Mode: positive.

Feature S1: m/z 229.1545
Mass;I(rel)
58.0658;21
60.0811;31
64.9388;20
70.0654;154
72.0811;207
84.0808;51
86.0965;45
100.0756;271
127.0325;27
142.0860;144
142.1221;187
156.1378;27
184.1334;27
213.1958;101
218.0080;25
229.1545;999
Ion formula C11H21N2O3+; adduct and structure open. Class: Carboxylic acids and derivatives. (p = 1.00). Eluted at 0.4 min.
Peaks: 58.0658 C3H8N+ (loss of C8H13NO3); 60.0811 C3H10N+ (loss of C8H11NO3); 70.0654 C4H8N+ (loss of C7H13NO3); 72.0811 C4H10N+ (loss of C7H11NO3); 84.0808 C5H10N+ (loss of C6H11NO3); 86.0965 C5H12N+ (loss of C6H9NO3); 100.0756 C5H10NO+ (loss of C6H11NO2); 142.0860 C7H12NO2+ (loss of C4H9NO); 142.1221 C8H16NO+ (loss of C3H5NO2); 156.1378 C9H18NO+ (loss of C2H3NO2); 184.1334 C10H18NO2+ (loss of CH3NO); 229.1545 precursor

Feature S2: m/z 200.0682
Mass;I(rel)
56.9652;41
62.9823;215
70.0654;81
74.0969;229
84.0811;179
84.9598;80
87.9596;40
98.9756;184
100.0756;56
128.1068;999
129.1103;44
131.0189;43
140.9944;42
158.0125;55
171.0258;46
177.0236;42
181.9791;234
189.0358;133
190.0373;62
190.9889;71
Ion formula C7H15KNO3+; adduct and structure open. Another ion of the same compound would help confirm this. (p = 0.91). Eluted at 0.3 min.
Peaks: 70.0654 C4H8N+ (loss of C3H7KO3); 74.0969 C4H12N+ (loss of C3H3KO3); 84.0811 C5H10N+ (loss of C2H5KO3); 100.0756 C5H10NO+ (loss of C2H5KO2); 140.9944 C4H6KO3+ (loss of C3H9N)

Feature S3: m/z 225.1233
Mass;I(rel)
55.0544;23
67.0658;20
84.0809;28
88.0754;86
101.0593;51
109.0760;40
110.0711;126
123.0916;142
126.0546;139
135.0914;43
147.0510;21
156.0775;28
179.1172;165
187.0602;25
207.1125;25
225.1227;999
Ion formula C11H17N2O3+; adduct and structure open. (p = 0.99). Eluted at 0.4 min.
Peaks: 55.0544 C4H7+ (loss of C7H10N2O3); 84.0809 C5H10N+ (loss of C6H7NO3); 88.0754 C4H10NO+ (loss of C7H7NO2); 101.0593 C5H9O2+ (loss of C6H8N2O); 109.0760 C6H9N2+ (loss of C5H8O3); 123.0916 C7H11N2+ (loss of C4H6O3); 126.0546 C6H8NO2+ (loss of C5H9NO); 135.0914 C8H11N2+ (loss of C3H6O3); 179.1172 C10H15N2O+ (loss of CH2O2); 207.1125 C11H15N2O2+ (loss of H2O); 225.1227 precursor

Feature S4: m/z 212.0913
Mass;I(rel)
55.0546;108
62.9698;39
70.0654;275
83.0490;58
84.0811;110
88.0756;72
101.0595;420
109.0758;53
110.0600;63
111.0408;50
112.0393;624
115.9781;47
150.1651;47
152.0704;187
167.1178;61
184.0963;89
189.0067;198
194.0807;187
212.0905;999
Likely formula C10H13NO4 ([M+H]+, ion C10H14NO4+). (p = 0.77). Eluted at 0.4 min.
Peaks: 55.0546 C4H7+ (loss of C6H7NO4); 70.0654 C4H8N+ (loss of C6H6O4); 83.0490 C5H7O+ (loss of C5H7NO3); 84.0811 C5H10N+ (loss of C5H4O4); 88.0756 C4H10NO+ (loss of C6H4O3); 101.0595 C5H9O2+ (loss of C5H5NO2); 110.0600 C6H8NO+ (loss of C4H6O3); 112.0393 C5H6NO2+ (loss of C5H8O2); 152.0704 C8H10NO2+ (loss of C2H4O2); 184.0963 C9H14NO3+ (loss of CO); 194.0807 C10H12NO3+ (loss of H2O); 212.0905 precursor
Ranked candidates for C10H13NO4 [M+H]+: 5-(3-hydroxy-2-oxo-1-pyridinyl)pentanoic acid, O=C(O)CCCCn1cccc(O)c1=O: 5%; 3-methyl-3-(3-methyl-2,5-dioxopyrrol-1-yl)butanoic acid, CC1=CC(=O)N(C(C)(C)CC(=O)O)C1=O: 5%; not listed: 90%

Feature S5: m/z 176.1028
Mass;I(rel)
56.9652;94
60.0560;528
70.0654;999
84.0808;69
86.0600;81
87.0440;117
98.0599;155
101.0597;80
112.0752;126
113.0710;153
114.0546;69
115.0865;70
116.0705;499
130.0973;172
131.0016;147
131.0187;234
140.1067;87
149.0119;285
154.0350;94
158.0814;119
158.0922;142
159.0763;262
Likely formula C6H13N3O3 ([M+H]+, ion C6H14N3O3+). (p = 0.96). Eluted at 0.3 min.
Peaks: 70.0654 C4H8N+ (loss of C2H6N2O3); 84.0808 C5H10N+ (loss of CH4N2O3); 86.0600 C4H8NO+ (loss of C2H6N2O2); 87.0440 C4H7O2+ (loss of C2H7N3O); 98.0599 C5H8NO+ (loss of CH6N2O2); 101.0597 C5H9O2+ (loss of CH5N3O); 113.0710 C5H9N2O+ (loss of CH5NO2); 114.0546 C5H8NO2+ (loss of CH6N2O); 115.0865 C5H11N2O+ (loss of CH3NO2); 116.0705 C5H10NO2+ (loss of CH4N2O); 130.0973 C5H12N3O+ (loss of CH2O2); 158.0922 C6H12N3O2+ (loss of H2O); 159.0763 C6H11N2O3+ (loss of NH3)
Ranked candidates for C6H13N3O3 [M+H]+: Citrulline, NC(=O)NCCCC(N)C(=O)O: 30%; 5-Guanidino-2-hydroxypentanoic acid, N=C(N)NCCCC(O)C(=O)O: 11%; not listed: 59%

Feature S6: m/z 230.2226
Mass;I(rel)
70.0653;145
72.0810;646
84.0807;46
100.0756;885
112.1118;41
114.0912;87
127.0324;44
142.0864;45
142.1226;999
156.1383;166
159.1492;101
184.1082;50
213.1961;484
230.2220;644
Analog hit: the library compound | CCCC(=O)NCCCCNCCCN | [M+H]+ | delta +14.0157 | +CH2. That gives C12H27N3O ([M+H]+). Most simply one more CH2 (methylated form or homolog), position undetermined. The scaffold is a hypothesis. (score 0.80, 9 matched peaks). Eluted at 0.4 min.
Peaks: 70.0653 C4H8N+ (loss of C8H20N2O); 72.0810 C4H10N+ (loss of C8H18N2O); 84.0807 C5H10N+ (loss of C7H18N2O); 100.0756 C5H10NO+ (loss of C7H18N2); 112.1118 C7H14N+ (loss of C5H14N2O); 114.0912 C6H12NO+ (loss of C6H16N2); 142.1226 C8H16NO+ (loss of C4H12N2); 156.1383 C9H18NO+ (loss of C3H10N2); 159.1492 C8H19N2O+ (loss of C4H9N); 213.1961 C12H25N2O+ (loss of NH3); 230.2220 precursor

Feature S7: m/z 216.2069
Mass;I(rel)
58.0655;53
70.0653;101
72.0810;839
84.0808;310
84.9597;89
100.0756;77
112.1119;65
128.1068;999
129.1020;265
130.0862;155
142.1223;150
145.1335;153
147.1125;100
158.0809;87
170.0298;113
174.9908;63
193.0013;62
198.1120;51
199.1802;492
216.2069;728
Likely formula C11H25N3O ([M+H]+, ion C11H26N3O+). Class: Carboximidic acids and derivatives. (p = 0.99). Eluted at 0.4 min.
Peaks: 58.0655 C3H8N+ (loss of C8H18N2O); 70.0653 C4H8N+ (loss of C7H18N2O); 72.0810 C4H10N+ (loss of C7H16N2O); 84.0808 C5H10N+ (loss of C6H16N2O); 100.0756 C5H10NO+ (loss of C6H16N2); 112.1119 C7H14N+ (loss of C4H12N2O); 128.1068 C7H14NO+ (loss of C4H12N2); 129.1020 C6H13N2O+ (loss of C5H13N); 142.1223 C8H16NO+ (loss of C3H10N2); 145.1335 C7H17N2O+ (loss of C4H9N); 199.1802 C11H23N2O+ (loss of NH3); 216.2069 precursor

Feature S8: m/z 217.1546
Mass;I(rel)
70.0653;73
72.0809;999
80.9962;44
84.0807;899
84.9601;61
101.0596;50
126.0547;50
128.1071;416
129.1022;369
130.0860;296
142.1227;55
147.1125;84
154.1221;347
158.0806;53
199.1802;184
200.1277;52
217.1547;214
Likely formula C10H20N2O3 ([M+H]+, ion C10H21N2O3+). Class: Carboxylic acids and derivatives. (p = 0.95). Eluted at 0.4 min.
Peaks: 70.0653 C4H8N+ (loss of C6H13NO3); 72.0809 C4H10N+ (loss of C6H11NO3); 80.9962 C4HO2+ (loss of C6H20N2O); 84.0807 C5H10N+ (loss of C5H11NO3); 101.0596 C5H9O2+ (loss of C5H12N2O); 128.1071 C7H14NO+ (loss of C3H7NO2); 129.1022 C6H13N2O+ (loss of C4H8O2); 130.0860 C6H12NO2+ (loss of C4H9NO); 142.1227 C8H16NO+ (loss of C2H5NO2); 147.1125 C6H15N2O2+ (loss of C4H6O); 154.1221 C9H16NO+ (loss of CH5NO2); 158.0806 C7H12NO3+ (loss of C3H9N); 200.1277 C10H18NO3+ (loss of NH3); 217.1547 precursor

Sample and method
Organism or sample type: Rattus norvegicus
Instrument: Q Exactive
Sample: extract: 50% MeOH; method: C18 reverse phase, positive mode, Q Exactive; material: cecum; setting: site NY
Data set: CMI - SEED - Cecum Metabolomics
Tags: rat, cecum, SEED, CMI
